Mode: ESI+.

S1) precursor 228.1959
79.0545 | 8.5 = C6H7+,
81.0701 | 29.1 = C6H9+,
83.0857 | 10.0 = C6H11+,
91.0542 | 6.3 = C7H7+,
93.0700 | 9.5 = C7H9+,
95.0856 | 41.6 = C7H11+,
97.0649 | 7.4 = C6H9O+,
97.1013 | 4.3 = C7H13+,
100.0757 | 2.9 = C5H10NO+,
100.1124 | 3.9 = C6H14N+,
101.1155 | 3.4,
105.0700 | 8.3 = C8H9+,
107.0858 | 5.5 = C8H11+,
109.1013 | 10.7 = C8H13+,
111.0806 | 4.2 = C7H11O+,
119.0856 | 11.0 = C9H11+,
121.1013 | 5.5 = C9H13+,
133.1013 | 12.6 = C10H13+,
135.1168 | 8.0 = C10H15+,
137.0963 | 3.1,
161.1327 | 19.9 = C12H17+,
175.1484 | 5.0 = C13H19+,
178.1593 | 3.6 = C12H20N+,
179.1431 | 6.6 = C12H19O+,
193.1586 | 4.0 = C13H21O+,
196.1697 | 23.5 = C12H22NO+,
211.1695 | 12.3 = C13H23O2+,
228.1964 | 100.0 = precursor
ID: Ion C13H26NO2+, likely [M+H]+ of C13H25NO2; structure open. It comes off at 8.7 min.

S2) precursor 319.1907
81.0701 | 22.3 = C6H9+,
89.0598 | 69.2,
93.0700 | 20.7 = C7H9+,
95.0856 | 26.6 = C7H11+,
105.0699 | 23.8 = C8H9+,
107.0857 | 24.1 = C8H11+,
109.1013 | 22.7 = C8H13+,
119.0857 | 22.3 = C9H11+,
121.1013 | 27.2 = C9H13+,
131.0856 | 15.4 = C10H11+,
133.1013 | 22.1 = C10H13+,
135.0804 | 14.7 = C9H11O+,
145.1013 | 41.8 = C11H13+,
147.1170 | 15.6 = C11H15+,
151.0966 | 22.1 = C6H15O4+,
157.1013 | 17.6 = C12H13+,
159.1172 | 22.7 = C12H15+,
163.1119 | 36.9 = C11H15O+,
171.1170 | 17.8 = C13H15+,
173.1327 | 16.5 = C13H17+,
241.1590 | 16.8 = C17H21O+,
255.1747 | 15.7 = C18H23O+,
259.1697 | 16.0 = C17H23O2+,
273.1852 | 17.5 = C18H25O2+,
283.1695 | 30.4 = C19H23O2+,
301.1802 | 70.4 = C19H25O3+,
301.2160 | 19.6,
319.1905 | 100.0 = precursor
ID: The ion is C19H27O4+. It comes off at 8.5 min.

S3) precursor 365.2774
126.0527 | 42.1 = C4H9NNaO2+,
155.0704 | 3.8 = C8H11O3+,
156.0740 | 3.1,
187.0967 | 16.3,
188.1001 | 19.3,
240.2325 | 29.3 = C15H30NO+,
262.2144 | 41.7 = C15H29NNaO+,
307.2723 | 56.2 = C17H36N2NaO+,
365.2779 | 100.0 = precursor
ID: Lauramidopropyl betaine, CCCCCCCCCCCC(=O)NCCC[N+](C)(C)CC(=O)[O-] or a close isomer (C19H38N2O3, [M+Na]+). It comes off at 8.6 min.
Ranked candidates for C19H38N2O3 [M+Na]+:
- Lauramidopropyl betaine, CCCCCCCCCCCC(=O)NCCC[N+](C)(C)CC(=O)[O-] (0.91)
- not listed (0.09)

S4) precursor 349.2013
81.0701 | 34.1 = C6H9+,
93.0700 | 26.0 = C7H9+,
95.0857 | 37.5 = C7H11+,
97.0650 | 20.9 = C6H9O+,
105.0701 | 25.8 = C8H9+,
107.0857 | 37.2 = C8H11+,
109.0649 | 24.7 = C7H9O+,
109.1014 | 32.5 = C8H13+,
119.0857 | 38.3 = C9H11+,
121.1013 | 28.7 = C9H13+,
123.0806 | 22.9 = C8H11O+,
131.0857 | 24.8 = C10H11+,
133.1015 | 35.2 = C10H13+,
135.0808 | 24.7 = C9H11O+,
145.1014 | 36.4 = C11H13+,
151.0757 | 24.9 = C9H11O2+,
157.1017 | 28.6 = C12H13+,
159.1171 | 33.6 = C12H15+,
171.1171 | 26.5 = C13H15+,
175.1119 | 21.4 = C12H15O+,
187.1119 | 24.6 = C13H15O+,
229.1233 | 21.7 = C15H17O2+,
271.1697 | 25.4 = C18H23O2+,
285.1854 | 33.7 = C19H25O2+,
313.1801 | 45.3 = C20H25O3+,
331.1906 | 68.2 = C20H27O4+,
331.2280 | 21.9,
349.2015 | 100.0 = precursor
ID: Ion C20H29O5+, likely [M+H]+ of C20H28O5; structure open. It comes off at 8.4 min.

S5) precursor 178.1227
94.0652 | 28.5 = C6H8N+,
122.0601 | 83.9 = C7H8NO+,
150.1279 | 2.9,
178.1227 | 100.0 = precursor
ID: Ion C11H16NO+, likely [M+H]+ of C11H15NO; structure open. It comes off at 8.7 min.

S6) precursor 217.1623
77.0058 | 26.3 = C2H5OS+,
81.0701 | 1.1,
83.0857 | 9.4 = C6H11+,
85.1013 | 8.8 = C6H13+,
87.0263 | 1.6 = C4H7S+,
91.0213 | 36.2 = C3H7OS+,
95.0856 | 2.2 = C7H11+,
97.1013 | 14.2 = C7H13+,
105.0370 | 7.7 = C4H9OS+,
109.1013 | 2.0 = C8H13+,
111.1170 | 9.3 = C8H15+,
115.0577 | 1.2,
119.0527 | 2.0 = C5H11OS+,
133.0683 | 3.0 = C6H13OS+,
143.0857 | 1.1,
147.0838 | 2.3 = C7H15OS+,
157.1012 | 2.8,
161.0981 | 1.5,
171.1172 | 1.9,
175.1118 | 2.4,
199.1119 | 9.8,
199.1487 | 1.3,
217.1622 | 100.0 = precursor
ID: Ion C12H25OS+, likely [M+H]+ of C12H24OS; structure open. It comes off at 8.7 min.

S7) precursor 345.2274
81.0701 | 40.6 = C6H9+,
109.0649 | 14.0 = C7H9O+,
127.0755 | 17.9 = C7H11O2+,
155.0704 | 100.0 = C8H11O3+,
173.0813 | 5.7 = C8H13O4+,
240.2327 | 8.7,
241.1435 | 17.5 = C13H21O4+,
241.2358 | 13.8,
242.2388 | 24.0,
327.2200 | 8.1
ID: Ion C18H33O6+, likely [M+H]+ of C18H32O6; structure open. It comes off at 8.7 min.

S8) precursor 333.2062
81.0702 | 45.7 = C6H9+,
93.0700 | 27.9 = C7H9+,
95.0855 | 45.5 = C7H11+,
105.0700 | 35.1 = C8H9+,
107.0856 | 49.0 = C8H11+,
109.0649 | 30.4 = C7H9O+,
109.1014 | 38.4 = C8H13+,
119.0855 | 41.9 = C9H11+,
121.1012 | 32.4 = C9H13+,
123.0805 | 28.9 = C8H11O+,
125.0962 | 35.4 = C8H13O+,
131.0857 | 33.9 = C10H11+,
133.1014 | 29.8 = C10H13+,
135.0806 | 32.0 = C9H11O+,
143.0856 | 28.1 = C11H11+,
145.1014 | 41.6 = C11H13+,
147.1169 | 28.3 = C11H15+,
154.1227 | 51.2,
157.1013 | 34.2 = C12H13+,
159.1169 | 31.0 = C12H15+,
171.1166 | 35.8 = C13H15+,
269.1880 | 29.1,
287.1647 | 28.3 = C18H23O3+,
287.2008 | 28.7 = C19H27O2+,
297.1853 | 46.2 = C20H25O2+,
315.1595 | 38.3,
315.1963 | 73.9 = C20H27O3+,
333.2064 | 100.0 = precursor
ID: The ion is C20H29O4+. It comes off at 8.5 min.

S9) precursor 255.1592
95.0855 | 7.3 = C7H11+,
107.0856 | 3.5,
109.1013 | 18.5 = C8H13+,
111.0806 | 3.1,
123.1168 | 3.5,
125.0961 | 5.4 = C8H13O+,
135.0806 | 3.9,
135.1169 | 3.6,
137.0962 | 7.1 = C9H13O+,
139.0754 | 13.0 = C8H11O2+,
149.1326 | 12.0 = C11H17+,
151.1483 | 11.0 = C11H19+,
153.0912 | 3.3,
167.1432 | 7.9 = C11H19O+,
191.1432 | 3.9,
193.1587 | 4.2 = C13H21O+,
195.1380 | 100.0 = C12H19O2+,
237.1479 | 3.8,
255.1598 | 8.3 = precursor
ID: The ion is C14H23O4+. It comes off at 8.6 min.

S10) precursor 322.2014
83.0493 | 6.2 = C5H7O+,
105.0701 | 3.1,
119.0857 | 8.8 = C9H11+,
129.0183 | 6.8 = C5H5O4+,
136.0759 | 5.1,
165.0547 | 3.0,
173.0964 | 3.3,
182.0812 | 4.1 = C9H12NO3+,
185.0806 | 4.4 = C9H13O4+,
187.1118 | 7.0 = C13H15O+,
189.1274 | 4.4 = C13H17O+,
227.1433 | 7.1 = C16H19O+,
241.1589 | 6.8 = C17H21O+,
259.1711 | 3.9,
269.1540 | 6.9 = C18H21O2+,
287.1645 | 100.0 = C18H23O3+,
305.1748 | 28.0 = C18H25O4+,
322.2022 | 15.1 = precursor
ID: Ion C18H28NO4+, likely [M+NH4]+ of C18H24O4; structure open. It comes off at 8.6 min.
Ranked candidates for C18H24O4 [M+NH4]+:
- CC1=CC(=O)C(C)(CCC(=O)O)C2C3CC4CC12CC4(C)O3 (0.14)
- CC(C=CC1(O)C(C)=C(C2CC2)C(=O)CC1(C)C)=CC(=O)O (0.13)
- C=CCC1=C(C)C(O)(C=CC(C)=CC(=O)O)C(C)(C)CC1=O (0.06)
- CC12CCC34CC3(CC(=O)O)C(=O)CCC4C1(C)CCC2=O (0.06)
- not listed (0.61)

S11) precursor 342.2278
76.0396 | 41.3 = C2H6NO2+,
81.0701 | 29.9 = C6H9+,
85.0286 | 63.3 = C4H5O2+,
93.0701 | 29.9 = C7H9+,
95.0856 | 86.5 = C7H11+,
97.1014 | 42.4 = C7H13+,
107.0856 | 39.3 = C8H11+,
109.1013 | 32.6 = C8H13+,
121.1012 | 26.9 = C9H13+,
123.0806 | 36.0 = C8H11O+,
125.0962 | 68.4 = C8H13O+,
133.1013 | 22.6 = C10H13+,
147.1172 | 21.5 = C11H15+,
171.1017 | 37.7 = C9H15O3+,
175.1483 | 31.9 = C13H19+,
182.1176 | 46.9 = C10H16NO2+,
189.1124 | 100.0 = C9H17O4+,
193.1591 | 32.6 = C13H21O+,
200.1285 | 38.3 = C10H18NO3+,
228.1238 | 37.4 = C11H18NO4+,
249.1853 | 73.7 = C16H25O2+,
267.1960 | 30.0 = C16H27O3+,
268.1915 | 36.1 = C15H26NO3+,
283.1913 | 22.4 = C16H27O4+,
289.1804 | 26.5 = C18H25O3+,
307.1540 | 22.6,
307.1904 | 33.9 = C18H27O4+,
324.2179 | 35.8 = C18H30NO4+
ID: The ion is C18H32NO5+. It comes off at 8.4 min.

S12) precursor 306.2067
83.0494 | 3.4,
94.0652 | 3.1,
111.0442 | 5.5 = C6H7O2+,
120.0446 | 4.2 = C7H6NO+,
125.0963 | 5.1 = C8H13O+,
136.1123 | 19.2 = C9H14N+,
157.1226 | 3.9,
162.0914 | 14.4 = C10H12NO+,
176.1070 | 9.0 = C11H14NO+,
178.1592 | 9.9 = C12H20N+,
186.0915 | 8.3,
204.1019 | 9.1 = C12H14NO2+,
204.1382 | 7.5 = C13H18NO+,
218.1542 | 39.4 = C14H20NO+,
219.0905 | 3.4,
228.1384 | 7.9 = C15H18NO+,
246.1493 | 75.9 = C15H20NO2+,
260.2012 | 56.6 = C17H26NO+,
271.1689 | 3.5,
288.1962 | 100.0 = C18H26NO2+,
289.1440 | 4.1,
306.2072 | 15.6 = precursor
ID: Ion C18H28NO3+, likely [M+H]+ of C18H27NO3; structure open. It comes off at 8.4 min.
Ranked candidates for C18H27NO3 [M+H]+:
- 6-[2,6-di(propan-2-yl)anilino]-6-oxohexanoic acid, CC(C)c1cccc(C(C)C)c1NC(=O)CCCCC(=O)O (0.44)
- 6-[2,4-di(propan-2-yl)anilino]-6-oxohexanoic acid, CC(C)c1ccc(NC(=O)CCCCC(=O)O)c(C(C)C)c1 (0.06)
- not listed (0.50)

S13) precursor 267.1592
81.0701 | 11.4 = C6H9+,
93.0701 | 8.8 = C7H9+,
95.0493 | 14.7 = C6H7O+,
95.0856 | 11.5 = C7H11+,
103.0391 | 26.5 = C4H7O3+,
105.0701 | 9.7 = C8H9+,
107.0858 | 17.4 = C8H11+,
109.0650 | 10.4 = C7H9O+,
109.1013 | 10.4 = C8H13+,
119.0855 | 10.5 = C9H11+,
121.1014 | 10.9 = C9H13+,
123.0805 | 10.2 = C8H11O+,
133.1013 | 9.7 = C10H13+,
135.1171 | 7.1 = C10H15+,
147.1169 | 15.8 = C11H15+,
151.0755 | 6.5 = C9H11O2+,
161.1330 | 9.4 = C12H17+,
165.1276 | 100.0 = C11H17O+,
189.1276 | 11.8 = C13H17O+,
189.1639 | 6.5 = C14H21+,
193.0858 | 22.8 = C11H13O3+,
207.1378 | 10.4 = C13H19O2+,
217.1229 | 8.2 = C14H17O2+,
221.1533 | 8.2 = C14H21O2+,
231.1384 | 8.9 = C15H19O2+,
249.1487 | 57.3 = C15H21O3+,
249.1858 | 12.1,
267.1592 | 63.3 = precursor
ID: The ion is C15H23O4+. It comes off at 8.7 min.

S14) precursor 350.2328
85.0649 | 12.3 = C5H9O+,
95.0857 | 9.7 = C7H11+,
107.0855 | 11.5 = C8H11+,
111.0441 | 15.4 = C6H7O2+,
120.0810 | 9.5 = C8H10N+,
125.0962 | 15.4 = C8H13O+,
136.1121 | 18.3 = C9H14N+,
155.0704 | 67.5 = C8H11O3+,
162.0912 | 12.8 = C10H12NO+,
173.0815 | 21.2 = C8H13O4+,
176.1072 | 9.3 = C11H14NO+,
178.1591 | 14.6 = C12H20N+,
204.1381 | 11.6 = C13H18NO+,
206.1543 | 11.9 = C13H20NO+,
218.1542 | 30.1 = C14H20NO+,
228.1386 | 9.8,
246.1491 | 58.7 = C15H20NO2+,
260.2012 | 65.2 = C17H26NO+,
287.1646 | 11.5 = C18H23O3+,
288.1961 | 100.0 = C18H26NO2+,
297.1851 | 10.3 = C20H25O2+,
315.1595 | 13.7,
315.1961 | 18.4 = C20H27O3+,
318.1707 | 11.3,
332.1880 | 10.4,
332.2227 | 76.4 = C20H30NO3+,
333.1700 | 21.9,
333.2070 | 11.4 = C20H29O4+
ID: The ion is C20H32NO4+. It comes off at 8.5 min.

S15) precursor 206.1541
100.0758 | 26.3 = C5H10NO+,
105.0699 | 2.6,
119.0493 | 10.2 = C8H7O+,
133.0649 | 71.6 = C9H9O+,
206.1541 | 100.0 = precursor
ID: Ion C13H20NO+, likely [M+H]+ of C13H19NO; structure open. It comes off at 8.6 min.

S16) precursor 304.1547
93.0699 | 5.0 = C7H9+,
147.0442 | 100.0 = C9H7O2+,
149.0598 | 10.5 = C9H9O2+,
173.0598 | 3.8,
223.1120 | 52.2 = C16H15O+,
237.1488 | 3.2,
241.1226 | 51.7 = C16H17O2+,
269.1175 | 23.4 = C17H17O3+,
287.1282 | 77.0 = C17H19O4+,
304.1563 | 6.3 = precursor
ID: Ion C17H22NO4+, likely [M+NH4]+ of C17H18O4; structure open. It comes off at 8.5 min.

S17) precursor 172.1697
81.0698 | 0.7 = C6H9+,
83.0856 | 0.6,
86.0967 | 0.6,
89.0709 | 0.7,
95.0856 | 1.1 = C7H11+,
100.1121 | 1.3 = C6H14N+,
101.1153 | 2.0,
107.9502 | 0.6,
109.1013 | 12.5 = C8H13+,
116.1071 | 15.8 = C6H14NO+,
119.0857 | 0.7,
130.0617 | 0.7,
130.1592 | 17.3 = C8H20N+,
130.9666 | 2.3,
137.0962 | 0.5,
143.1500 | 0.8,
148.9771 | 3.6,
154.0857 | 0.6,
154.1225 | 0.6,
155.1065 | 2.6,
172.1697 | 100.0 = precursor
ID: Ion C10H22NO+, likely [M+H]+ of C10H21NO; structure open. It comes off at 8.6 min.
Ranked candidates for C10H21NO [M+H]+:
- N,N-Dibutylacetamide, CCCCN(CCCC)C(C)=O (0.14)
- not listed (0.86)

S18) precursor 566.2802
83.0492 | 4.5 = C5H7O+,
111.0442 | 13.1 = C6H7O2+,
129.0547 | 4.9 = C6H9O3+,
155.0704 | 72.3 = C8H11O3+,
173.0810 | 26.8 = C8H13O4+,
187.0966 | 100.0 = C9H15O4+,
217.1073 | 48.8 = C10H17O5+,
345.1549 | 17.6 = C16H25O8+,
359.1704 | 30.0 = C17H27O8+,
389.1808 | 15.0 = C18H29O9+,
531.2413 | 4.5
ID: Ion C25H44NO13+, likely [M+NH4]+ of C25H40O13; structure open. It comes off at 8.7 min.

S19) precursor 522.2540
83.0492 | 5.3 = C5H7O+,
101.0599 | 3.4,
111.0442 | 11.1 = C6H7O2+,
129.0549 | 4.5 = C6H9O3+,
143.0706 | 3.4,
155.0705 | 51.7 = C8H11O3+,
173.0811 | 79.8 = C8H13O4+,
187.0967 | 100.0 = C9H15O4+,
217.1069 | 12.3 = C10H17O5+,
345.1548 | 26.5 = C16H25O8+,
359.1707 | 35.8 = C17H27O8+
ID: Ion C23H40NO12+, likely [M+NH4]+ of C23H36O12; structure open. Class: Carboxylic acids and derivatives. It comes off at 8.6 min.

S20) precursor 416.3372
85.0286 | 100.0 = C4H5O2+,
85.1013 | 3.7,
89.0598 | 21.8,
133.0860 | 8.4,
144.1021 | 3.9,
151.0966 | 20.8 = C6H15O4+,
237.2215 | 3.5,
319.2845 | 20.0 = C18H39O4+,
339.2535 | 7.9 = C20H35O4+,
416.3373 | 78.6 = precursor
ID: CAR 16:0;O, C23H45NO5, [M+H]+; acylcarnitine by its class-specific fragments. It comes off at 8.7 min.

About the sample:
Source given for the study: environmental samples
Instrument: Q Exactive
Study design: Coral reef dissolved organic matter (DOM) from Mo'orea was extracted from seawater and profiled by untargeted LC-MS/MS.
Setting: coral reef, Mo'orea
Material: seawater DOM (PPL extract)
Method: Q Exactive LC-MS/MS, PPL extract
Dataset: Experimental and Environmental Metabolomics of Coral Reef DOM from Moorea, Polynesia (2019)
